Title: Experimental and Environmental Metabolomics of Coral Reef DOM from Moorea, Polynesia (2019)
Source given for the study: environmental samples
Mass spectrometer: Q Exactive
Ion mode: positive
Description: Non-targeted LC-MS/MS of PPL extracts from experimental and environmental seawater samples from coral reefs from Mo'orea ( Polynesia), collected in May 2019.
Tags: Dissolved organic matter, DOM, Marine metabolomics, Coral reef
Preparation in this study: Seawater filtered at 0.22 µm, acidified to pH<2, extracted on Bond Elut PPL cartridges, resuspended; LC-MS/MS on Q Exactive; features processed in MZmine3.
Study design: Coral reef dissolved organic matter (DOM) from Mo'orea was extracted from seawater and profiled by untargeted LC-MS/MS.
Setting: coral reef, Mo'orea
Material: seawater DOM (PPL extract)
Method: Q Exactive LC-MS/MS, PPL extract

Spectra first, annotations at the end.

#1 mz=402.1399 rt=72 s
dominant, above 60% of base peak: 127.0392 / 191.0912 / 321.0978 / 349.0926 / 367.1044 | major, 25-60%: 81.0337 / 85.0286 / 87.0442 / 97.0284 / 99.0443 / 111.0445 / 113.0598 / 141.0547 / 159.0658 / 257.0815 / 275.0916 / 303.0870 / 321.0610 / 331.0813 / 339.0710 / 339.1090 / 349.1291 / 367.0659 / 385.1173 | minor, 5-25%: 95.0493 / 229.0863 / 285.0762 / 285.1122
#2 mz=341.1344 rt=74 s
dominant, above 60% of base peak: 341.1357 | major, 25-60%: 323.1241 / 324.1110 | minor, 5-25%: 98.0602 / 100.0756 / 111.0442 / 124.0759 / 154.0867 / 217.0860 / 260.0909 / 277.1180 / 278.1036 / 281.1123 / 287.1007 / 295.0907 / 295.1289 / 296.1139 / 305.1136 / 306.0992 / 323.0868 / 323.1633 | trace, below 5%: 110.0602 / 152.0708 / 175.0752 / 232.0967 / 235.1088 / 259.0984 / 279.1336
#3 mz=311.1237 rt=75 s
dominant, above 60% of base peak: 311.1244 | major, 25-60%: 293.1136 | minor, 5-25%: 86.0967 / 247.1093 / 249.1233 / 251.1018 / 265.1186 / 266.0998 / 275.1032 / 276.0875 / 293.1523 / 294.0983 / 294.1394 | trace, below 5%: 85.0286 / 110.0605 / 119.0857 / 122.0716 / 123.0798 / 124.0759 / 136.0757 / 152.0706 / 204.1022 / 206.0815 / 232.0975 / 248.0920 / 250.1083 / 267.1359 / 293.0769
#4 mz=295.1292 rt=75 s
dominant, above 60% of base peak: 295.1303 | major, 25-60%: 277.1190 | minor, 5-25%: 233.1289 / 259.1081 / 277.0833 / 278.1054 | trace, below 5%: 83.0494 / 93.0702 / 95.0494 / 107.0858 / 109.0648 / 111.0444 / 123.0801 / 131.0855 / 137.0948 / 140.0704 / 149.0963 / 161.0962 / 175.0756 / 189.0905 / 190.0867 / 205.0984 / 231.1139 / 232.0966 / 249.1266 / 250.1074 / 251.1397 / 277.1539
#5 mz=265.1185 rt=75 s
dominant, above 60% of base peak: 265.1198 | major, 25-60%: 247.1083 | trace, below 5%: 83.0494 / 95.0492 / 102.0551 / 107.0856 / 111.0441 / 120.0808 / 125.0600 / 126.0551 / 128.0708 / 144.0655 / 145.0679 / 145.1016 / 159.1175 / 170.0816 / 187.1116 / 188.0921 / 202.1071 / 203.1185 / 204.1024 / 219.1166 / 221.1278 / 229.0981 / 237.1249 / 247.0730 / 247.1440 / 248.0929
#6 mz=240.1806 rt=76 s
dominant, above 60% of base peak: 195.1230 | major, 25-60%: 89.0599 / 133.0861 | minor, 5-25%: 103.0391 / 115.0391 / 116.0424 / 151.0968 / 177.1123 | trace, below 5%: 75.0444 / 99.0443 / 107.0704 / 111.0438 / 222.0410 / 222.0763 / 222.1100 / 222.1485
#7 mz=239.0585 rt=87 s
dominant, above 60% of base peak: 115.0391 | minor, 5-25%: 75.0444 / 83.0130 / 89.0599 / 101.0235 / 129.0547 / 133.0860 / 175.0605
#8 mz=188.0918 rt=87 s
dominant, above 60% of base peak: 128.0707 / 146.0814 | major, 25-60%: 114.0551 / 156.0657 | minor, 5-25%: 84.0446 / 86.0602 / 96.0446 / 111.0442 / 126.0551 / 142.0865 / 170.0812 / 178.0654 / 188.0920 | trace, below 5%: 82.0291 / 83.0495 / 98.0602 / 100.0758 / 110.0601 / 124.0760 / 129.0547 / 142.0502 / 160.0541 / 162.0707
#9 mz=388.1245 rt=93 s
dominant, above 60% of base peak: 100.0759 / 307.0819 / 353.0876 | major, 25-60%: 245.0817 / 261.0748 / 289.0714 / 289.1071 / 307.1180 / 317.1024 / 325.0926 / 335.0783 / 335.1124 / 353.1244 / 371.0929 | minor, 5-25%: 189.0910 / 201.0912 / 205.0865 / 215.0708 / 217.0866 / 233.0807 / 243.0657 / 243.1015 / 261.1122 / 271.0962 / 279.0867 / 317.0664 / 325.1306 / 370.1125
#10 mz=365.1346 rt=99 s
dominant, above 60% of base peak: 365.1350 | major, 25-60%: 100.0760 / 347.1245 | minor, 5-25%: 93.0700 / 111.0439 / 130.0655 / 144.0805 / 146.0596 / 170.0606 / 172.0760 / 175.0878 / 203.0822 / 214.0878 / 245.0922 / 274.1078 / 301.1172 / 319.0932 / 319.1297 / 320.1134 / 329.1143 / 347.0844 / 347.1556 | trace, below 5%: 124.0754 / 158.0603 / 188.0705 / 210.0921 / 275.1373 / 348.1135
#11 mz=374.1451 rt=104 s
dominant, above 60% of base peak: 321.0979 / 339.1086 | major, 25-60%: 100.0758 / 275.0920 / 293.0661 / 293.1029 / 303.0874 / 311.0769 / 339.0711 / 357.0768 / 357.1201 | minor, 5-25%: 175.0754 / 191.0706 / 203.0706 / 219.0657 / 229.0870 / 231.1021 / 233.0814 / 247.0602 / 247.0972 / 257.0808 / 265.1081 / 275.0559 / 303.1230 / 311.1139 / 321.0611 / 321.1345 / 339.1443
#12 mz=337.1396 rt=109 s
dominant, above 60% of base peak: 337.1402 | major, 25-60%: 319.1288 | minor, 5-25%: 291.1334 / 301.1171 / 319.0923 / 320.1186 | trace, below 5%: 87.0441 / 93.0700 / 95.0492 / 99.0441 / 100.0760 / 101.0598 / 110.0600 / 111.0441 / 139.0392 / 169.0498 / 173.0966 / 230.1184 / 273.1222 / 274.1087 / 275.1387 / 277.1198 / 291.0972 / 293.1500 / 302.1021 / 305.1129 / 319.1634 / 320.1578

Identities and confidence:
1 (402.1399): Ion C17H24NO10+, likely [M+NH4]+ of C17H20O10; structure open.
Assigned peaks: 349.0926 C17H17O8+ (2 H2O + NH3 lost); 339.0710 C15H15O9+ (C2H9NO lost); 331.0813 C17H15O7+ (H9NO3 lost); 321.0978 C16H17O7+ (CH7NO3 lost); 321.0610 C15H13O8+ (C2H11NO2 lost); 303.0870 C16H15O6+ (CH9NO4 lost); 285.0762 C16H13O5+; 275.0916 C15H15O5+; 257.0815 C15H13O4+; 229.0863 C14H13O3+; 191.0912 C8H15O5+; 159.0658 C7H11O4+; 141.0547 C7H9O3+; 127.0392 C6H7O3+; 113.0598 C6H9O2+; 111.0445 C6H7O2+; 99.0443 C5H7O2+; 97.0284 C5H5O2+; 95.0493 C6H7O+; 87.0442 C4H7O2+; 85.0286 C4H5O2+; 81.0337 C5H5O+
2 (341.1344): Composition C15H21N2O7+; not identified further.
Assigned peaks: 341.1357 C15H21N2O7+ (precursor); 323.1241 C15H19N2O6+ (H2O lost); 305.1136 C15H17N2O5+ (2 H2O lost); 296.1139 C14H18NO6+ (CH3NO lost); 295.1289 C14H19N2O5+ (CH2O2 lost); 287.1007 C12H17NO7+•; 279.1336 C14H19N2O4+ (CH2O3 lost); 278.1036 C14H16NO5+ (CH5NO2 lost); 277.1180 C14H17N2O4+ (CH2O2 + H2O lost); 235.1088 C12H15N2O3+; 232.0967 C13H14NO3+; 217.0860 C13H13O3+; 175.0752 C11H11O2+; 154.0867 C8H12NO2+; 152.0708 C8H10NO2+; 124.0759 C7H10NO+; 111.0442 C6H7O2+; 110.0602 C6H8NO+; 100.0756 C5H10NO+; 98.0602 C5H8NO+
3 (311.1237): Ion C14H19N2O6+, likely [M+H]+ of C14H18N2O6; structure open.
Assigned peaks: 311.1244 C14H19N2O6+ (precursor); 294.0983 C14H16NO6+ (NH3 lost); 293.1136 C14H17N2O5+ (H2O lost); 276.0875 C14H14NO5+ (H2O + NH3 lost); 275.1032 C14H15N2O4+ (2 H2O lost); 265.1186 C13H17N2O4+ (CH2O2 lost); 250.1083 C13H16NO4+ (CH3NO2 lost); 249.1233 C13H17N2O3+ (CH2O3 lost); 248.0920 C13H14NO4+ (CH5NO2 lost); 232.0975 C13H14NO3+ (CH5NO3 lost); 206.0815 C11H12NO3+; 204.1022 C12H14NO2+; 152.0706 C8H10NO2+; 136.0757 C8H10NO+; 124.0759 C7H10NO+; 123.0798 C8H11O+; 119.0857 C9H11+; 110.0605 C6H8NO+; 86.0967 C5H12N+; 85.0286 C4H5O2+
4 (295.1292): Composition C14H19N2O5+; not identified further.
Assigned peaks: 295.1303 C14H19N2O5+ (precursor); 277.1190 C14H17N2O4+ (H2O lost); 259.1081 C14H15N2O3+ (2 H2O lost); 251.1397 C13H19N2O3+ (CO2 lost); 250.1074 C13H16NO4+ (CH3NO lost); 233.1289 C13H17N2O2+ (CH2O3 lost); 232.0966 C13H14NO3+ (CH5NO2 lost); 231.1139 C13H15N2O2+ (CH2O2 + H2O lost); 205.0984 C11H13N2O2+ (C3H6O3 lost); 190.0867 C11H12NO2+; 189.0905 C12H13O2+; 175.0756 C11H11O2+; 161.0962 C11H13O+; 149.0963 C10H13O+; 140.0704 C7H10NO2+; 131.0855 C10H11+; 123.0801 C8H11O+; 111.0444 C6H7O2+; 109.0648 C7H9O+; 107.0858 C8H11+; 95.0494 C6H7O+; 93.0702 C7H9+; 83.0494 C5H7O+
5 (265.1185): Composition C13H17N2O4+; not identified further.
Assigned peaks: 265.1198 C13H17N2O4+ (precursor); 248.0929 C13H14NO4+ (NH3 lost); 247.1083 C13H15N2O3+ (H2O lost); 229.0981 C13H13N2O2+ (2 H2O lost); 221.1278 C12H17N2O2+ (CO2 lost); 204.1024 C12H14NO2+ (CH3NO2 lost); 203.1185 C12H15N2O+ (CH2O3 lost); 188.0921 C8H14NO4+ (C5H3N lost); 170.0816 C8H12NO3+ (C5H5NO lost); 159.1175 C12H15+; 145.1016 C11H13+; 144.0655 C6H10NO3+; 128.0708 C6H10NO2+; 126.0551 C6H8NO2+; 125.0600 C7H9O2+; 120.0808 C8H10N+; 111.0441 C6H7O2+; 107.0856 C8H11+; 102.0551 C4H8NO2+; 95.0492 C6H7O+; 83.0494 C5H7O+
6 (240.1806): Ion C10H26NO5+, likely [M+NH4]+ of C10H22O5; structure open. Class: Organooxygen compounds.
Candidates for C10H22O5 [M+NH4]+, with the chance of each: 3,6,9,12-Tetraoxatetradecan-1-ol, CCOCCOCCOCCOCCO, p=0.43; other, p=0.57
Assigned peaks: 195.1230 C8H19O5+ (C2H7N lost); 177.1123 C8H17O4+ (C2H9NO lost); 151.0968 C6H15O4+ (C4H11NO lost); 115.0391 C5H7O3+; 107.0704 C4H11O3+; 103.0391 C4H7O3+; 89.0599 C4H9O2+
7 (239.0585): Best ion formula, uncertain: C8H15O6S+.
Assigned peaks: 175.0605 C7H11O5+ (CH4OS lost); 133.0860 C6H13O3+; 129.0547 C6H9O3+; 115.0391 C5H7O3+; 101.0235 C4H5O3+; 89.0599 C4H9O2+; 83.0130 C4H3O2+; 75.0444 C3H7O2+
8 (188.0918): Composition C8H14NO4+; not identified further.
Assigned peaks: 188.0920 C8H14NO4+ (precursor); 170.0812 C8H12NO3+ (H2O lost); 156.0657 C7H10NO3+ (CH4O lost); 146.0814 C6H12NO3+ (C2H2O lost); 142.0865 C7H12NO2+ (CH2O2 lost); 129.0547 C6H9O3+ (C2H5NO lost); 128.0707 C6H10NO2+ (C2H4O2 lost); 126.0551 C6H8NO2+ (C2H6O2 lost); 114.0551 C5H8NO2+ (C3H6O2 lost); 111.0442 C6H7O2+ (C2H7NO2 lost); 110.0601 C6H8NO+ (C2H6O3 lost); 96.0446 C5H6NO+ (C3H8O3 lost); 86.0602 C4H8NO+; 84.0446 C4H6NO+; 83.0495 C5H7O+; 82.0291 C4H4NO+
9 (388.1245): Composition C16H22NO10+; not identified further.
Assigned peaks: 370.1125 C16H20NO9+ (H2O lost); 353.0876 C16H17O9+ (H2O + NH3 lost); 325.0926 C15H17O8+ (CH5NO2 lost); 317.0664 C16H13O7+ (H9NO3 lost); 307.0819 C15H15O7+ (CH7NO3 lost); 289.0714 C15H13O6+ (CH9NO4 lost); 279.0867 C14H15O6+; 261.1122 C15H17O4+; 245.0817 C14H13O4+; 243.1015 C15H15O3+; 243.0657 C14H11O4+; 233.0807 C13H13O4+; 217.0866 C13H13O3+; 215.0708 C13H11O3+; 205.0865 C12H13O3+; 201.0912 C13H13O2+; 189.0910 C12H13O2+
10 (365.1346): Composition C17H21N2O7+; not identified further.
Assigned peaks: 365.1350 C17H21N2O7+ (precursor); 347.1245 C17H19N2O6+ (H2O lost); 329.1143 C17H17N2O5+ (2 H2O lost); 320.1134 C16H18NO6+ (CH3NO lost); 319.1297 C16H19N2O5+ (CH2O2 lost); 319.0932 C15H15N2O6+ (C2H6O lost); 274.1078 C15H16NO4+ (C2H5NO3 lost); 245.0922 C13H13N2O3+; 210.0921 C14H12NO+; 203.0822 C11H11N2O2+; 188.0705 C11H10NO2+; 175.0878 C10H11N2O+; 172.0760 C11H10NO+; 170.0606 C11H8NO+; 158.0603 C10H8NO+; 146.0596 C9H8NO+; 144.0805 C10H10N+; 130.0655 C9H8N+; 124.0754 C7H10NO+; 111.0439 C6H7O2+; 100.0760 C5H10NO+; 93.0700 C7H9+
11 (374.1451): Composition C16H24NO9+; not identified further.
Assigned peaks: 339.1086 C16H19O8+ (H2O + NH3 lost); 321.0979 C16H17O7+ (2 H2O + NH3 lost); 311.1139 C15H19O7+ (CH5NO2 lost); 311.0769 C14H15O8+ (C2H9NO lost); 303.0874 C16H15O6+ (H9NO3 lost); 293.1029 C15H17O6+ (CH7NO3 lost); 293.0661 C14H13O7+ (C2H11NO2 lost); 275.0920 C15H15O5+ (CH9NO4 lost); 275.0559 C14H11O6+ (C2H13NO3 lost); 265.1081 C14H17O5+; 257.0808 C15H13O4+; 247.0972 C14H15O4+; 247.0602 C13H11O5+; 233.0814 C13H13O4+; 231.1021 C14H15O3+; 229.0870 C14H13O3+; 203.0706 C12H11O3+; 191.0706 C11H11O3+; 175.0754 C11H11O2+
12 (337.1396): Ion C16H21N2O6+, likely [M+H]+ of C16H20N2O6; structure open.
Assigned peaks: 337.1402 C16H21N2O6+ (precursor); 319.1288 C16H19N2O5+ (H2O lost); 305.1129 C15H17N2O5+ (CH4O lost); 302.1021 C16H16NO5+ (H2O + NH3 lost); 293.1500 C15H21N2O4+ (CO2 lost); 291.1334 C15H19N2O4+ (CH2O2 lost); 291.0972 C14H15N2O5+ (C2H6O lost); 275.1387 C15H19N2O3+ (CH2O3 lost); 274.1087 C15H16NO4+ (CH5NO2 lost); 230.1184 C14H16NO2+; 173.0966 C12H13O+; 169.0498 C8H9O4+; 139.0392 C7H7O3+; 111.0441 C6H7O2+; 110.0600 C6H8NO+; 101.0598 C5H9O2+; 100.0760 C5H10NO+; 99.0441 C5H7O2+; 95.0492 C6H7O+; 93.0700 C7H9+; 87.0441 C4H7O2+
